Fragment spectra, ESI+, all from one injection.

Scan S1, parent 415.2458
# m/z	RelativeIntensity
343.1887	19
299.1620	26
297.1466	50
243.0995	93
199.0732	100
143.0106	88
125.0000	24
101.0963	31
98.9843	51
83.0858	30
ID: [M+H]+ of C18H39O8P; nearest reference CCCCOCCOP(=O)(OCCOCCCC)OCCOCCC(C)O, or a close isomer. Elutes at 8.9 min.
Assigned peaks: m/z 83.0858 C6H11+; m/z 98.9843 H4O4P+; m/z 101.0963 C6H13O+; m/z 125.0000 C2H6O4P+; m/z 143.0106 C2H8O5P+; m/z 199.0732 C6H16O5P+; m/z 243.0995 C8H20O6P+; m/z 297.1466 C12H26O6P+; m/z 299.1620 C12H28O6P+; m/z 343.1887 C14H32O7P+ loss of C4H8O

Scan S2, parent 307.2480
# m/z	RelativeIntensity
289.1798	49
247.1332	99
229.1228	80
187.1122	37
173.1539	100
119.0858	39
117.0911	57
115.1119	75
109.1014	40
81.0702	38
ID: C16H35O5+; most likely C16H34O5 as [M+H]+. No structure assigned. Elutes at 9.0 min.
Assigned peaks: m/z 81.0702 C6H9+; m/z 109.1014 C8H13+; m/z 115.1119 C7H15O+; m/z 117.0911 C6H13O2+; m/z 119.0858 C9H11+; m/z 173.1539 C10H21O2+
Candidates for C16H34O5 [M+H]+, with the chance of each: 0.09 CCCCOCC(C)OCC(C)OCC(C)OCC(C)O; 0.04 2-[2-[2-(2-butoxypropoxy)propoxy]propoxy]propan-1-ol, CCCCOC(C)COC(C)COC(C)COC(C)CO; 0.87 something else

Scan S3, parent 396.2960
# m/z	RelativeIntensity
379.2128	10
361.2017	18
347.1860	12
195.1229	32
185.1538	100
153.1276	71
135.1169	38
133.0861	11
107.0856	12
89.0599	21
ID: C19H42NO7+; most likely C19H38O7 as [M+NH4]+. No structure assigned. Elutes at 9.0 min.
Assigned peaks: m/z 89.0599 C4H9O2+; m/z 107.0856 C8H11+; m/z 133.0861 C6H13O3+; m/z 135.1169 C10H15+; m/z 153.1276 C10H17O+; m/z 185.1538 C11H21O2+; m/z 195.1229 C8H19O5+

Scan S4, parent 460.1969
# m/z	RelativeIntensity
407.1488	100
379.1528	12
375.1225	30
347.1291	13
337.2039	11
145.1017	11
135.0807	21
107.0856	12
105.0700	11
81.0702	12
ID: C24H30NO8+; most likely C24H26O8 as [M+NH4]+. No structure assigned. Elutes at 9.0 min.
Assigned peaks: m/z 81.0702 C6H9+; m/z 105.0700 C8H9+; m/z 107.0856 C8H11+; m/z 135.0807 C9H11O+; m/z 145.1017 C11H13+; m/z 337.2039 C22H27NO2+•; m/z 347.1291 C22H19O4+; m/z 375.1225 C23H19O5+ loss of CH11NO3; m/z 407.1488 C24H23O6+ loss of 2 H2O + NH3

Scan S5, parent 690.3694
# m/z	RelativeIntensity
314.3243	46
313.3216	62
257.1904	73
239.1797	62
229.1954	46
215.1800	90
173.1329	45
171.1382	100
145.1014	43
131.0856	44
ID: The ion is C33H56NO14+. Likely class: Glycerolipids. Elutes at 9.1 min.
Assigned peaks: m/z 131.0856 C10H11+; m/z 145.1014 C11H13+; m/z 171.1382 C10H19O2+; m/z 173.1329 C13H17+; m/z 215.1800 C16H23+; m/z 229.1954 C17H25+; m/z 239.1797 C18H23+; m/z 257.1904 C18H25O+

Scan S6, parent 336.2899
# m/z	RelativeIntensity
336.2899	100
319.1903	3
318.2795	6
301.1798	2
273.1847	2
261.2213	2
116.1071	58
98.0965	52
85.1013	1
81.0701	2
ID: C21H38NO2+; most likely C21H37NO2 as [M+H]+. No structure assigned. Elutes at 9.2 min.
Assigned peaks: m/z 98.0965 C6H12N+; m/z 116.1071 C6H14NO+; m/z 318.2795 C21H36NO+ loss of H2O; m/z 336.2899 precursor

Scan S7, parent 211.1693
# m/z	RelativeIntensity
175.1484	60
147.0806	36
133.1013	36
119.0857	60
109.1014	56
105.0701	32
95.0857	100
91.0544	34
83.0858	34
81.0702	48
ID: The ion is C13H23O2+. Elutes at 9.2 min.
Assigned peaks: m/z 81.0702 C6H9+; m/z 83.0858 C6H11+; m/z 91.0544 C7H7+; m/z 95.0857 C7H11+; m/z 105.0701 C8H9+; m/z 109.1014 C8H13+; m/z 133.1013 C10H13+ loss of C3H10O2; m/z 175.1484 C13H19+ loss of 2 H2O

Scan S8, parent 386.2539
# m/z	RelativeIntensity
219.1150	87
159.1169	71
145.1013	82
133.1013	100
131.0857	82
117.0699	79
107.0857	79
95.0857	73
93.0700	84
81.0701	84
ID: C20H36NO6+; most likely C20H32O6 as [M+NH4]+. No structure assigned. Elutes at 9.3 min.
Assigned peaks: m/z 81.0701 C6H9+; m/z 93.0700 C7H9+; m/z 95.0857 C7H11+; m/z 107.0857 C8H11+; m/z 117.0699 C9H9+; m/z 131.0857 C10H11+; m/z 133.1013 C10H13+; m/z 145.1013 C11H13+; m/z 159.1169 C12H15+

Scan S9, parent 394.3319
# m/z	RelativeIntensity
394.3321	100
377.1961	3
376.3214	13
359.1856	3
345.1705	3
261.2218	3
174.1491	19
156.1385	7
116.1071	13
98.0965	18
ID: C24H44NO3+; most likely C24H43NO3 as [M+H]+. No structure assigned. Elutes at 9.3 min.
Assigned peaks: m/z 98.0965 C6H12N+; m/z 116.1071 C6H14NO+; m/z 156.1385 C9H18NO+; m/z 174.1491 C9H20NO2+; m/z 261.2218 C18H29O+; m/z 376.3214 C24H42NO2+ loss of H2O; m/z 394.3321 precursor

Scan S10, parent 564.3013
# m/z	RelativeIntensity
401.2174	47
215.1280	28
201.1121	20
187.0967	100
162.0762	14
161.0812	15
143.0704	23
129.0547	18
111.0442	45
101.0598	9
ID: C26H46NO12+; most likely C26H42O12 as [M+NH4]+. No structure assigned. Likely class: Carboxylic acids and derivatives. Elutes at 9.4 min.
Assigned peaks: m/z 101.0598 C5H9O2+; m/z 111.0442 C6H7O2+; m/z 129.0547 C6H9O3+; m/z 143.0704 C7H11O3+; m/z 161.0812 C7H13O4+; m/z 162.0762 C6H12NO4+; m/z 187.0967 C9H15O4+; m/z 201.1121 C10H17O4+; m/z 215.1280 C11H19O4+; m/z 401.2174 C20H33O8+

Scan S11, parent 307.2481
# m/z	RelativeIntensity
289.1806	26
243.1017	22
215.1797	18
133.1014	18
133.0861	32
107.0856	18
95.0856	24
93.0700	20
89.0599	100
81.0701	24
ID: C16H35O5+; most likely C16H34O5 as [M+H]+. No structure assigned. Elutes at 9.5 min.
Assigned peaks: m/z 81.0701 C6H9+; m/z 89.0599 C4H9O2+; m/z 93.0700 C7H9+; m/z 95.0856 C7H11+; m/z 107.0856 C8H11+; m/z 133.0861 C6H13O3+; m/z 133.1014 C10H13+

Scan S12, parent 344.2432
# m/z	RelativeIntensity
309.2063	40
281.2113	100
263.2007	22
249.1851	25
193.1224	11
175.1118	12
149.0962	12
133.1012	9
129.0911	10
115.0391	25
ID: The ion is C18H34NO5+. Elutes at 9.7 min.
Assigned peaks: m/z 115.0391 C5H7O3+; m/z 129.0911 C7H13O2+; m/z 133.1012 C10H13+; m/z 149.0962 C10H13O+; m/z 175.1118 C12H15O+; m/z 249.1851 C16H25O2+ loss of C2H9NO3; m/z 263.2007 C17H27O2+ loss of CH7NO3; m/z 281.2113 C17H29O3+ loss of CH5NO2; m/z 309.2063 C18H29O4+ loss of H2O + NH3

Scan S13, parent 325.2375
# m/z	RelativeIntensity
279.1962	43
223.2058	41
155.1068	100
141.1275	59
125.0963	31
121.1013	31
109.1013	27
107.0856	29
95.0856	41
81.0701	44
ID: Tentative composition C19H33O4+. Elutes at 9.7 min.
Assigned peaks: m/z 81.0701 C6H9+; m/z 95.0856 C7H11+; m/z 107.0856 C8H11+; m/z 109.1013 C8H13+; m/z 121.1013 C9H13+; m/z 125.0963 C8H13O+; m/z 141.1275 C9H17O+; m/z 155.1068 C9H15O2+; m/z 223.2058 C15H27O+; m/z 279.1962 C17H27O3+ loss of C2H6O

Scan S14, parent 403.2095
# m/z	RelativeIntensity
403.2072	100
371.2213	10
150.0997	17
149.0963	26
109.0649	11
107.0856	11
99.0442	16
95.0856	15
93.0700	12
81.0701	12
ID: C21H32NaO6+; most likely C21H32O6 as [M+Na]+. No structure assigned. Elutes at 9.7 min.
Assigned peaks: m/z 81.0701 C6H9+; m/z 93.0700 C7H9+; m/z 95.0856 C7H11+; m/z 99.0442 C5H7O2+; m/z 107.0856 C8H11+; m/z 109.0649 C7H9O+; m/z 149.0963 C10H13O+; m/z 403.2072 precursor

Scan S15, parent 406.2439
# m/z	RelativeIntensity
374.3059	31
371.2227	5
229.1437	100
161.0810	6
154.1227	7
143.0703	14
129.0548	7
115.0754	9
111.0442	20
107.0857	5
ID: C19H36NO8+; most likely C19H32O8 as [M+NH4]+. No structure assigned. Elutes at 9.8 min.
Assigned peaks: m/z 107.0857 C8H11+; m/z 111.0442 C6H7O2+; m/z 115.0754 C6H11O2+; m/z 129.0548 C6H9O3+; m/z 143.0703 C7H11O3+; m/z 154.1227 C9H16NO+; m/z 161.0810 C7H13O4+; m/z 229.1437 C12H21O4+

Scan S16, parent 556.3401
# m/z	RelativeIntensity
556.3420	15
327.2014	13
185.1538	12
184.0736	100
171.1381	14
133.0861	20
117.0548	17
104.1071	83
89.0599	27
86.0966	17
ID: Fragments are those of a lysophosphatidylcholine. Mass fits LPC 21:5, C29H50NO7P, as [M+H]+. Double-bond position and branching are not determined. Elutes at 9.8 min.
Assigned peaks: m/z 86.0966 C5H12N+; m/z 104.1071 C5H14NO+; m/z 117.0548 C5H9O3+; m/z 171.1381 C10H19O2+; m/z 184.0736 C5H15NO4P+; m/z 185.1538 C11H21O2+; m/z 556.3420 precursor

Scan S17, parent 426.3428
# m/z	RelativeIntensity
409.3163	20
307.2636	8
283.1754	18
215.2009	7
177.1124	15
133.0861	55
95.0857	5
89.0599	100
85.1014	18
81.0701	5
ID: C21H48NO7+; most likely C21H44O7 as [M+NH4]+. No structure assigned. Likely class: Organooxygen compounds. Elutes at 9.9 min.
Assigned peaks: m/z 81.0701 C6H9+; m/z 85.1014 C6H13+; m/z 89.0599 C4H9O2+; m/z 95.0857 C7H11+; m/z 133.0861 C6H13O3+; m/z 177.1124 C8H17O4+; m/z 215.2009 C13H27O2+; m/z 283.1754 C12H27O7+; m/z 307.2636 C20H35O2+; m/z 409.3163 C21H45O7+ loss of NH3
Candidates for C21H44O7 [M+NH4]+, with the chance of each: 0.49 CCCCCCCCCOCCOCCOCCOCCOCCOCCO; 0.51 something else

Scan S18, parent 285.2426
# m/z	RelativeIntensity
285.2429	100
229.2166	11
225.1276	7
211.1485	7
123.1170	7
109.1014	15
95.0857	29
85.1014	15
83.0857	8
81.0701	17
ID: The ion is C17H33O3+. Elutes at 9.9 min.
Assigned peaks: m/z 81.0701 C6H9+; m/z 83.0857 C6H11+; m/z 85.1014 C6H13+; m/z 95.0857 C7H11+; m/z 109.1014 C8H13+; m/z 123.1170 C9H15+; m/z 229.2166 C14H29O2+ loss of C3H4O; m/z 285.2429 precursor

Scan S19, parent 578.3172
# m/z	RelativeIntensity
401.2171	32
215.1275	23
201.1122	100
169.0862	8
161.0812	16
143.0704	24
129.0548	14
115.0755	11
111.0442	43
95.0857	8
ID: C27H48NO12+; most likely C27H44O12 as [M+NH4]+. No structure assigned. Elutes at 10.0 min.
Assigned peaks: m/z 95.0857 C7H11+; m/z 111.0442 C6H7O2+; m/z 115.0755 C6H11O2+; m/z 129.0548 C6H9O3+; m/z 143.0704 C7H11O3+; m/z 161.0812 C7H13O4+; m/z 169.0862 C9H13O3+; m/z 201.1122 C10H17O4+; m/z 215.1275 C11H19O4+; m/z 401.2171 C20H33O8+

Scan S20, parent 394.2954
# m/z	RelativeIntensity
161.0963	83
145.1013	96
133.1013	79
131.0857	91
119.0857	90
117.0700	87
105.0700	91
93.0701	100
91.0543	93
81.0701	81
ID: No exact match. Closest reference: 7-hydroxy-1,4a-dimethyl-9-oxo-7-propan-2-yl-2,3,4,4b,5,6,10,10a-octahydrophenanthrene-1-carboxylic acid, CC(C)C1(O)C=C2C(=O)CC3C(C)(C(=O)O)CCCC3(C)C2CC1 ([M+NH4]+ 352.2482), shifted by +42.0470 (+C3H6). Formula C23H36O4, [M+NH4]+. The formula is firmer than the structure. Elutes at 10.1 min.
Assigned peaks: m/z 81.0701 C6H9+; m/z 91.0543 C7H7+; m/z 93.0701 C7H9+; m/z 105.0700 C8H9+; m/z 117.0700 C9H9+; m/z 119.0857 C9H11+; m/z 131.0857 C10H11+; m/z 133.1013 C10H13+; m/z 145.1013 C11H13+

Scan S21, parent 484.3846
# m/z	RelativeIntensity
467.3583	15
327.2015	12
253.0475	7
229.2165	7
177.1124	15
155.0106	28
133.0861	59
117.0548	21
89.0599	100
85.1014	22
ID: C24H54NO8+; most likely C24H50O8 as [M+NH4]+. No structure assigned. Likely class: Organooxygen compounds. Elutes at 10.2 min.
Assigned peaks: m/z 85.1014 C6H13+; m/z 89.0599 C4H9O2+; m/z 117.0548 C5H9O3+; m/z 133.0861 C6H13O3+; m/z 177.1124 C8H17O4+; m/z 229.2165 C14H29O2+; m/z 327.2015 C14H31O8+; m/z 467.3583 C24H51O8+ loss of NH3
Candidates for C24H50O8 [M+NH4]+, with the chance of each: 0.50 CCCCCCCCCCOCCOCCOCCOCCOCCOCCOCCO; 0.50 something else

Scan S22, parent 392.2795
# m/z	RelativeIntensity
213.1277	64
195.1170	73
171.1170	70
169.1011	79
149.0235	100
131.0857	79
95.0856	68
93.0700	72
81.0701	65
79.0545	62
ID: The ion is C23H38NO4+. Elutes at 10.2 min.
Assigned peaks: m/z 79.0545 C6H7+; m/z 81.0701 C6H9+; m/z 93.0700 C7H9+; m/z 95.0856 C7H11+; m/z 131.0857 C10H11+; m/z 149.0235 C8H5O3+; m/z 169.1011 C13H13+; m/z 171.1170 C13H15+; m/z 195.1170 C15H15+; m/z 213.1277 C15H17O+

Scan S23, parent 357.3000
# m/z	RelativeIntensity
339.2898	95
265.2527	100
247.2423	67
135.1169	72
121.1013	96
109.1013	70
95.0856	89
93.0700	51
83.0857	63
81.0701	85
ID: Tentative: MG 18:1 (C21H40O4, [M+H]+). Compound class: monoacylglycerol. Elutes at 10.3 min.
Assigned peaks: m/z 81.0701 C6H9+; m/z 83.0857 C6H11+; m/z 93.0700 C7H9+; m/z 95.0856 C7H11+; m/z 109.1013 C8H13+; m/z 121.1013 C9H13+; m/z 135.1169 C10H15+; m/z 247.2423 C18H31+; m/z 265.2527 C18H33O+ loss of C3H8O3; m/z 339.2898 C21H39O3+ loss of H2O

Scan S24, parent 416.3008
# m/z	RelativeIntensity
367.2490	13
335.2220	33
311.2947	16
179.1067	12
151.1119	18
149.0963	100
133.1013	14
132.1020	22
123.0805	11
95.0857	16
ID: The ion is C22H42NO6+. Elutes at 10.4 min.
Assigned peaks: m/z 95.0857 C7H11+; m/z 123.0805 C8H11O+; m/z 133.1013 C10H13+; m/z 149.0963 C10H13O+; m/z 151.1119 C10H15O+; m/z 179.1067 C11H15O2+; m/z 311.2947 C20H39O2+; m/z 335.2220 C20H31O4+ loss of C2H11NO2; m/z 367.2490 C21H35O5+ loss of CH7NO

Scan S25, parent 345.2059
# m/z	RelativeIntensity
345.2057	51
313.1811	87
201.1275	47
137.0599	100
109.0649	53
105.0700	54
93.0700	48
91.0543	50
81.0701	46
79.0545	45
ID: Level 3: related to the [M+H]+ ion of Gestoden, C#CC1(O)C=CC2C3CC=C4CC(=O)CCC4C3CCC21CC, with +H2O2 (+34.0055 Da). So [M+H]+ of C21H28O4. The link is tentative. Elutes at 10.5 min.
Assigned peaks: m/z 79.0545 C6H7+; m/z 81.0701 C6H9+; m/z 91.0543 C7H7+; m/z 93.0700 C7H9+; m/z 105.0700 C8H9+; m/z 109.0649 C7H9O+; m/z 201.1275 C14H17O+; m/z 345.2057 precursor

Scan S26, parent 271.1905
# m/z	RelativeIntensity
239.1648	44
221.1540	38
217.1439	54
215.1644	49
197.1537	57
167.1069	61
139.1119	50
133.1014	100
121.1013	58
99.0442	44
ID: The ion is C15H27O4+. Elutes at 10.5 min.
Assigned peaks: m/z 99.0442 C5H7O2+; m/z 121.1013 C9H13+; m/z 133.1014 C10H13+; m/z 139.1119 C9H15O+; m/z 167.1069 C10H15O2+; m/z 197.1537 C12H21O2+ loss of C3H6O2; m/z 215.1644 C12H23O3+ loss of C3H4O; m/z 217.1439 C11H21O4+ loss of C4H6; m/z 221.1540 C14H21O2+ loss of CH6O2; m/z 239.1648 C14H23O3+ loss of CH4O

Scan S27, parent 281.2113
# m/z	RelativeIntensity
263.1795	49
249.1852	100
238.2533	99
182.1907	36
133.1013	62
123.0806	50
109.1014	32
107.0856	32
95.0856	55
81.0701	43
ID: The ion is C17H29O3+. Elutes at 10.5 min.
Assigned peaks: m/z 81.0701 C6H9+; m/z 95.0856 C7H11+; m/z 107.0856 C8H11+; m/z 109.1014 C8H13+; m/z 123.0806 C8H11O+; m/z 133.1013 C10H13+; m/z 249.1852 C16H25O2+ loss of CH4O

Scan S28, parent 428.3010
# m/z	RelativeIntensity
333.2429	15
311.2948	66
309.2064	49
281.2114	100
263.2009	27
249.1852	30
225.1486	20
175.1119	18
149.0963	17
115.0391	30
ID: The ion is C23H42NO6+. Elutes at 10.6 min.
Assigned peaks: m/z 115.0391 C5H7O3+; m/z 149.0963 C10H13O+; m/z 175.1119 C12H15O+; m/z 225.1486 C13H21O3+; m/z 249.1852 C16H25O2+; m/z 263.2009 C17H27O2+; m/z 281.2114 C17H29O3+; m/z 309.2064 C18H29O4+; m/z 311.2948 C20H39O2+; m/z 333.2429 C21H33O3+ loss of C2H9NO3

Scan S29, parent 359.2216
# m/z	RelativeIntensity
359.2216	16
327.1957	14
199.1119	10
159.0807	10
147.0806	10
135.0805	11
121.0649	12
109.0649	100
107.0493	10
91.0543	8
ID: The ion is C22H31O4+. Elutes at 10.8 min.
Assigned peaks: m/z 91.0543 C7H7+; m/z 107.0493 C7H7O+; m/z 109.0649 C7H9O+; m/z 121.0649 C8H9O+; m/z 135.0805 C9H11O+; m/z 147.0806 C10H11O+; m/z 159.0807 C11H11O+; m/z 199.1119 C14H15O+; m/z 327.1957 C21H27O3+ loss of CH4O; m/z 359.2216 precursor

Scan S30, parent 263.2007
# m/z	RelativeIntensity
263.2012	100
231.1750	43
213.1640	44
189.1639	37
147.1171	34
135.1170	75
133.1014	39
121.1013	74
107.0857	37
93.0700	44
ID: The ion is C17H27O2+. Elutes at 10.9 min.
Assigned peaks: m/z 93.0700 C7H9+; m/z 107.0857 C8H11+; m/z 121.1013 C9H13+; m/z 133.1014 C10H13+; m/z 135.1170 C10H15+; m/z 147.1171 C11H15+; m/z 189.1639 C14H21+ loss of C3H6O2; m/z 213.1640 C16H21+ loss of CH6O2; m/z 231.1750 C16H23O+ loss of CH4O; m/z 263.2012 precursor

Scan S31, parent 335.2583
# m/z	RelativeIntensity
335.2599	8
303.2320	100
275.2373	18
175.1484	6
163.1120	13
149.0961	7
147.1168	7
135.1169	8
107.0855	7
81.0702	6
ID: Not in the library, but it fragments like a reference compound (CC1=C(CCC(C)CC(=O)O)C2(C)CCCC(C)(C)C2C(=O)C1) offset by +14.0157 = +CH2. Ion C21H35O3+, neutral C21H34O3. Treat the relationship as a lead only. Elutes at 10.9 min.
Assigned peaks: m/z 81.0702 C6H9+; m/z 107.0855 C8H11+; m/z 135.1169 C10H15+; m/z 147.1168 C11H15+; m/z 149.0961 C10H13O+; m/z 163.1120 C11H15O+; m/z 175.1484 C13H19+; m/z 275.2373 C19H31O+ loss of C2H4O2; m/z 303.2320 C20H31O2+ loss of CH4O; m/z 335.2599 precursor

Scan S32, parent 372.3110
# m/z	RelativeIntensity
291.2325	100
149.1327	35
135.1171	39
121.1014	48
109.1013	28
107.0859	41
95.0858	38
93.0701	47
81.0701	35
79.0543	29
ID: The ion is C21H42NO4+. Elutes at 10.9 min.
Assigned peaks: m/z 79.0543 C6H7+; m/z 81.0701 C6H9+; m/z 93.0701 C7H9+; m/z 95.0858 C7H11+; m/z 107.0859 C8H11+; m/z 109.1013 C8H13+; m/z 121.1014 C9H13+; m/z 135.1171 C10H15+; m/z 149.1327 C11H17+; m/z 291.2325 C19H31O2+ loss of C2H11NO2

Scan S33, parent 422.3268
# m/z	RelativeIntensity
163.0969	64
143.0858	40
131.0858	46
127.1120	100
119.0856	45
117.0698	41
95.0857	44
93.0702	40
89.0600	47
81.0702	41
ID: C25H44NO4+; most likely C25H40O4 as [M+NH4]+. No structure assigned. Elutes at 11.0 min.
Assigned peaks: m/z 81.0702 C6H9+; m/z 93.0702 C7H9+; m/z 95.0857 C7H11+; m/z 117.0698 C9H9+; m/z 119.0856 C9H11+; m/z 127.1120 C8H15O+; m/z 131.0858 C10H11+; m/z 143.0858 C11H11+; m/z 163.0969 C7H15O4+

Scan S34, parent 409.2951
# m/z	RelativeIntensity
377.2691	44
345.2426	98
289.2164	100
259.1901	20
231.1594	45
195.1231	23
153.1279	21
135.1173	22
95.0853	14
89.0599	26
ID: C24H41O5+; most likely C24H40O5 as [M+H]+. No structure assigned. Elutes at 11.2 min.
Assigned peaks: m/z 95.0853 C7H11+; m/z 135.1173 C10H15+; m/z 153.1279 C10H17O+; m/z 195.1231 C8H19O5+; m/z 231.1594 C12H23O4+; m/z 259.1901 C14H27O4+; m/z 289.2164 C19H29O2+; m/z 345.2426 C22H33O3+ loss of C2H8O2; m/z 377.2691 C23H37O4+ loss of CH4O

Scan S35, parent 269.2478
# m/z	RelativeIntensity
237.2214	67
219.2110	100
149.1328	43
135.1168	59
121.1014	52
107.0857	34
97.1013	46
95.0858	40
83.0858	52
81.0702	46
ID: The ion is C17H33O2+. Likely class: Fatty Acyls. Elutes at 11.5 min.
Assigned peaks: m/z 81.0702 C6H9+; m/z 83.0858 C6H11+; m/z 95.0858 C7H11+; m/z 97.1013 C7H13+; m/z 107.0857 C8H11+; m/z 121.1014 C9H13+; m/z 135.1168 C10H15+; m/z 219.2110 C16H27+ loss of CH6O2; m/z 237.2214 C16H29O+ loss of CH4O
Candidates for C17H34O3 [M+H-H2O]+, with the chance of each: 0.07 methyl 7-hydroxyhexadecanoate, CCCCCCCCCC(O)CCCCCC(=O)OC; 0.07 methyl 10-hydroxyhexadecanoate, CCCCCCC(O)CCCCCCCCC(=O)OC; 0.06 methyl 8-hydroxyhexadecanoate, CCCCCCCCC(O)CCCCCCC(=O)OC; 0.05 methyl 6-hydroxyhexadecanoate, CCCCCCCCCCC(O)CCCCC(=O)OC; 0.03 methyl 9-hydroxyhexadecanoate, CCCCCCCC(O)CCCCCCCC(=O)OC; 0.72 something else

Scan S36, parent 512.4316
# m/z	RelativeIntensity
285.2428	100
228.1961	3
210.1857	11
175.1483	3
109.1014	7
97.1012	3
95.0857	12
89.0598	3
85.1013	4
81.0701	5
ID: Tentative composition C30H58NO5+. Likely class: Glycerolipids. Elutes at 12.0 min.
Assigned peaks: m/z 81.0701 C6H9+; m/z 85.1013 C6H13+; m/z 95.0857 C7H11+; m/z 109.1014 C8H13+; m/z 210.1857 C13H24NO+; m/z 285.2428 C17H33O3+

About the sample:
Source given for the study: Ocean Environmental Samples
Acquired on: Q Exactive
Method: Q Exactive
Data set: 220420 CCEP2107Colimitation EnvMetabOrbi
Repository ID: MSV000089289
